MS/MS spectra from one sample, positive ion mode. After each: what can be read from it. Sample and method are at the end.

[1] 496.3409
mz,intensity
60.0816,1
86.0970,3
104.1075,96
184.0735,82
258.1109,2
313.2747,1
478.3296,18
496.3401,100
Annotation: Level 3: LPC 16:0 | C24H50NO7P | [M+H]+. Retention time: 11.1 min.
Fragment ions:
496.3401: C24H51NO7P+ (precursor)
478.3296: C24H49NO6P+ (loss of H2O)
104.1075: C5H14NO+

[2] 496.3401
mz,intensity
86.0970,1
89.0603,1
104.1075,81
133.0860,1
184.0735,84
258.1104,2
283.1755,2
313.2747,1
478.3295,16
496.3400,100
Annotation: lysophosphatidylcholine; LPC 16:0; C24H50NO7P; [M+H]+. Retention time: 12.3 min.
Fragment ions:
496.3400: C24H51NO7P+ (precursor)
478.3295: C24H49NO6P+ (loss of H2O)
104.1075: C5H14NO+

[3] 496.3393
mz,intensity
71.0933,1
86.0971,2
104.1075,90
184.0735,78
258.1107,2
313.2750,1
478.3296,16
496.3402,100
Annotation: [M+H]+ of LPC 16:0, C24H50NO7P (rule-based lipid annotation). Retention time: 10.9 min.
Fragment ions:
496.3402: C24H51NO7P+ (precursor)
478.3296: C24H49NO6P+ (loss of H2O)
104.1075: C5H14NO+

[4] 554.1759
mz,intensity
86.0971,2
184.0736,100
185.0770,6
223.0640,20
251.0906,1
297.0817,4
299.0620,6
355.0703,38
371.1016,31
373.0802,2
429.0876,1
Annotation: Unassigned. Retention time: 12.5 min.

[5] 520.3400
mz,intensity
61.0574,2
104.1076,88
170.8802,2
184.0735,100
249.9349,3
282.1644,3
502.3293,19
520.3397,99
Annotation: Fragments are those of a lysophosphatidylcholine. Mass fits LPC 18:2, C26H50NO7P, as [M+H]+. Retention time: 10.3 min.
Fragment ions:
520.3397: C26H51NO7P+ (precursor)
502.3293: C26H49NO6P+ (loss of H2O)
104.1076: C5H14NO+

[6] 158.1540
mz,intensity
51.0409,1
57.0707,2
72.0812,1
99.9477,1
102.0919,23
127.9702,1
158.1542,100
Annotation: Likely formula C9H19NO ([M+H]+, ion C9H20NO+). Confidence 0.95. Retention time: 8.2 min.
Possible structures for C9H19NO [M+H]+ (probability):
30% N,N-dibutylformamide, CCCCN(C=O)CCCC
7% N-tert-butyl-2,2-dimethylpropanamide, CC(C)(C)NC(=O)C(C)(C)C
63% something else
Fragment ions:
158.1542: C9H20NO+ (precursor)
102.0919: C5H12NO+ (loss of C4H8)
72.0812: C4H10N+ (loss of C5H10O)
57.0707: C4H9+

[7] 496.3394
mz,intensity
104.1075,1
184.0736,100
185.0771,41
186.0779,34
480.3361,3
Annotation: Ion formula C24H51NO7P+; adduct and structure open. Class: Glycerophospholipids. Confidence 1.00. Retention time: 10.7 min.

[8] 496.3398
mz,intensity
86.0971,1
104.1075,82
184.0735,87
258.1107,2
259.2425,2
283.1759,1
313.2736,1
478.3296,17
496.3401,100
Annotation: Lipid: LPC 16:0 (C24H50NO7P, [M+H]+). Branching and the place of the chain on the backbone are not determined. Retention time: 12.9 min.
Fragment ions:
496.3401: C24H51NO7P+ (precursor)
478.3296: C24H49NO6P+ (loss of H2O)
104.1075: C5H14NO+

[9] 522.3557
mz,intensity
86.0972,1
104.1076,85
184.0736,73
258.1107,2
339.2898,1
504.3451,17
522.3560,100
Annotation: [M+H]+ of LPC 18:1, C26H52NO7P (rule-based lipid annotation). Retention time: 11.4 min.
Fragment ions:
522.3560: C26H53NO7P+ (precursor)
504.3451: C26H51NO6P+ (loss of H2O)
104.1076: C5H14NO+

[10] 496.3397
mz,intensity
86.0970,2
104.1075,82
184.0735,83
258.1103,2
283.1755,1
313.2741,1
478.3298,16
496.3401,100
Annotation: Lipid: LPC 16:0 (C24H50NO7P, [M+H]+). Retention time: 12.5 min.
Fragment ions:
496.3401: C24H51NO7P+ (precursor)
478.3298: C24H49NO6P+ (loss of H2O)
104.1075: C5H14NO+

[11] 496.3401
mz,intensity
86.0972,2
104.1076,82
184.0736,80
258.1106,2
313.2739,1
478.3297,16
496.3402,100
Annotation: Level 3: LPC 16:0 | C24H50NO7P | [M+H]+. Retention time: 11.8 min.
Fragment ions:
496.3402: C24H51NO7P+ (precursor)
478.3297: C24H49NO6P+ (loss of H2O)
104.1076: C5H14NO+

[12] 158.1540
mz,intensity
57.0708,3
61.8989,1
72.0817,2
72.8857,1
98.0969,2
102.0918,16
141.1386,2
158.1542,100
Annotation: Likely formula C9H19NO ([M+H]+, ion C9H20NO+). Confidence 0.96. Retention time: 8.1 min.
Possible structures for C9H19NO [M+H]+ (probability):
14% N,N-dibutylformamide, CCCCN(C=O)CCCC
4% 3-methyl-N-(2-methylpropyl)butanamide, CC(C)CNC(=O)CC(C)C
82% something else
Fragment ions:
158.1542: C9H20NO+ (precursor)
102.0918: C5H12NO+ (loss of C4H8)
98.0969: C6H12N+ (loss of C3H8O)
72.0817: C4H10N+ (loss of C5H10O)
57.0708: C4H9+

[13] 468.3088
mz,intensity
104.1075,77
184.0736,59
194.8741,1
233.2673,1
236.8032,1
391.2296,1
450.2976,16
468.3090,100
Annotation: Fragments are those of a lysophosphatidylcholine. Mass fits LPC 14:0, C22H46NO7P, as [M+H]+. Retention time: 8.9 min.
Fragment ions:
468.3090: C22H47NO7P+ (precursor)
450.2976: C22H45NO6P+ (loss of H2O)
104.1075: C5H14NO+

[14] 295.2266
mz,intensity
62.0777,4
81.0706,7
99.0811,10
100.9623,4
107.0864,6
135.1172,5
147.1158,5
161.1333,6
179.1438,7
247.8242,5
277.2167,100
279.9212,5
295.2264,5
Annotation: Likely formula C18H30O3 ([M+H]+, ion C18H31O3+). Class: Fatty Acyls. Confidence 0.89. Retention time: 10.0 min.
Fragment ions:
295.2264: C18H31O3+ (precursor)
277.2167: C18H29O2+ (loss of H2O)
179.1438: C12H19O+
161.1333: C12H17+
135.1172: C10H15+
107.0864: C8H11+
99.0811: C6H11O+
81.0706: C6H9+

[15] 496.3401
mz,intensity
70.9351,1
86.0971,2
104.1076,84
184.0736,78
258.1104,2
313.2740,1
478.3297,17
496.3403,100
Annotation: Fragments are those of a lysophosphatidylcholine. Mass fits LPC 16:0, C24H50NO7P, as [M+H]+. Retention time: 11.5 min.
Fragment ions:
496.3403: C24H51NO7P+ (precursor)
478.3297: C24H49NO6P+ (loss of H2O)
104.1076: C5H14NO+

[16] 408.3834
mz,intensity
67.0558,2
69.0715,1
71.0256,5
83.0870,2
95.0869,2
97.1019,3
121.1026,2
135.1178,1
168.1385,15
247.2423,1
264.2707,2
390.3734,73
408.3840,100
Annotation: Ion formula C26H50NO2+; adduct and structure open. Confidence 0.99. Retention time: 12.9 min.
Fragment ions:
408.3840: C26H50NO2+ (precursor)
390.3734: C26H48NO+ (loss of H2O)
168.1385: C10H18NO+

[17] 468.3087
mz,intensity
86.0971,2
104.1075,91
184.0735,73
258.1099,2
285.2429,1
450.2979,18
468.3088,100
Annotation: Level 3: LPC 14:0 | C22H46NO7P | [M+H]+. Retention time: 9.1 min.
Fragment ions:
468.3088: C22H47NO7P+ (precursor)
450.2979: C22H45NO6P+ (loss of H2O)
104.1075: C5H14NO+

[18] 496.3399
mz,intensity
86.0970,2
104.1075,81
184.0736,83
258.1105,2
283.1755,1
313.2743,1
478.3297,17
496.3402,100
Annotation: LPC 16:0, C24H50NO7P, [M+H]+; lysophosphatidylcholine by its class-specific fragments. Retention time: 12.0 min.
Fragment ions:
496.3402: C24H51NO7P+ (precursor)
478.3297: C24H49NO6P+ (loss of H2O)
104.1075: C5H14NO+

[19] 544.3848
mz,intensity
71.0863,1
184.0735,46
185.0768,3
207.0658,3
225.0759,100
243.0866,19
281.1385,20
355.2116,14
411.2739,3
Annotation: Unassigned. Retention time: 12.6 min.

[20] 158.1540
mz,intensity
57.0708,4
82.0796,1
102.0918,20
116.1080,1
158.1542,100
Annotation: Likely formula C9H19NO ([M+H]+, ion C9H20NO+). Confidence 0.98. Retention time: 11.8 min.
Fragment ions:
158.1542: C9H20NO+ (precursor)
116.1080: C6H14NO+ (loss of C3H6)
102.0918: C5H12NO+ (loss of C4H8)
57.0708: C4H9+

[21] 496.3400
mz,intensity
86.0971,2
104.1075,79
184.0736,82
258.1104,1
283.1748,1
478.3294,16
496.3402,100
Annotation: [M+H]+ of LPC 16:0, C24H50NO7P (rule-based lipid annotation). Retention time: 12.7 min.
Fragment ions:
496.3402: C24H51NO7P+ (precursor)
478.3294: C24H49NO6P+ (loss of H2O)
104.1075: C5H14NO+

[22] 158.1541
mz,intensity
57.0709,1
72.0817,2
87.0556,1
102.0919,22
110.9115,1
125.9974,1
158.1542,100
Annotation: Likely formula C9H19NO ([M+H]+, ion C9H20NO+). Confidence 0.95. Retention time: 7.9 min.
Possible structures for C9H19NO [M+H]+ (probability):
23% N,N-dibutylformamide, CCCCN(C=O)CCCC
77% something else
Fragment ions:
158.1542: C9H20NO+ (precursor)
102.0919: C5H12NO+ (loss of C4H8)
72.0817: C4H10N+ (loss of C5H10O)
57.0709: C4H9+

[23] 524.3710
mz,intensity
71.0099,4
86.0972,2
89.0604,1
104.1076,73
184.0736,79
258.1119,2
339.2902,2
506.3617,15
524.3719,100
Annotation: Level 3: LPC 18:0 | C26H54NO7P | [M+H]+. Retention time: 12.7 min.
Fragment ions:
524.3719: C26H55NO7P+ (precursor)
506.3617: C26H53NO6P+ (loss of H2O)
104.1076: C5H14NO+

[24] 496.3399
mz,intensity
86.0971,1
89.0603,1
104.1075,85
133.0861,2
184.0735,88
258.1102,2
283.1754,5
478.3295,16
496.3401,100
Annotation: Fragments are those of a lysophosphatidylcholine. Mass fits LPC 16:0, C24H50NO7P, as [M+H]+. Retention time: 12.2 min.
Fragment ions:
496.3401: C24H51NO7P+ (precursor)
478.3295: C24H49NO6P+ (loss of H2O)
104.1075: C5H14NO+

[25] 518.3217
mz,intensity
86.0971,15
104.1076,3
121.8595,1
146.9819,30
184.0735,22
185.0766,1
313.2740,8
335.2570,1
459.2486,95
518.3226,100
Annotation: Lipid LPC 16:0 (C24H50NO7P, [M+Na]+); chains and positions are not fixed. Confidence 0.92. Retention time: 10.6 min.
Fragment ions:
518.3226: C24H50NNaO7P+ (precursor)
459.2486: C21H41NaO7P+ (loss of C3H9N)
313.2740: C19H37O3+
146.9819: C2H5NaO4P+
86.0971: C5H12N+

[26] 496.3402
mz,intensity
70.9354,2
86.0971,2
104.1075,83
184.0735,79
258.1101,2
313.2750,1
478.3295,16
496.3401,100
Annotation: Fragments are those of a lysophosphatidylcholine. Mass fits LPC 16:0, C24H50NO7P, as [M+H]+. Retention time: 11.6 min.
Fragment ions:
496.3401: C24H51NO7P+ (precursor)
478.3295: C24H49NO6P+ (loss of H2O)
104.1075: C5H14NO+

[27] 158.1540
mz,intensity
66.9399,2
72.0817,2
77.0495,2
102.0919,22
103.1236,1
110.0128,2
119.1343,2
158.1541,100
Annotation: Likely formula C9H19NO ([M+H]+, ion C9H20NO+). Confidence 0.93. Retention time: 7.5 min.
Fragment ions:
158.1541: C9H20NO+ (precursor)
102.0919: C5H12NO+ (loss of C4H8)
72.0817: C4H10N+ (loss of C5H10O)

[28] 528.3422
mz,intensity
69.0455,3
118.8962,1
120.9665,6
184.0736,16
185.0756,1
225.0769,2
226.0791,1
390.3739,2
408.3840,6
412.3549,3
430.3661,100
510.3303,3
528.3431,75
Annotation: Lipid CerP 26:1;O2 (C26H52NO6P, [M+Na]+); chains and positions are not fixed. Confidence 0.97. Retention time: 12.9 min.
Fragment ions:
528.3431: C26H52NNaO6P+ (precursor)
430.3661: C26H49NNaO2+ (loss of H3PO4)

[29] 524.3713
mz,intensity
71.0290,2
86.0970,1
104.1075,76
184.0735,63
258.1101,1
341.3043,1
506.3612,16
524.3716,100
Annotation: Lipid: LPC 18:0 (C26H54NO7P, [M+H]+). Retention time: 12.6 min.
Fragment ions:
524.3716: C26H55NO7P+ (precursor)
506.3612: C26H53NO6P+ (loss of H2O)
104.1075: C5H14NO+

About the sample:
Mass spectrometer: Q Exactive
Material: lipid standard mix
Run type: standard
Dataset: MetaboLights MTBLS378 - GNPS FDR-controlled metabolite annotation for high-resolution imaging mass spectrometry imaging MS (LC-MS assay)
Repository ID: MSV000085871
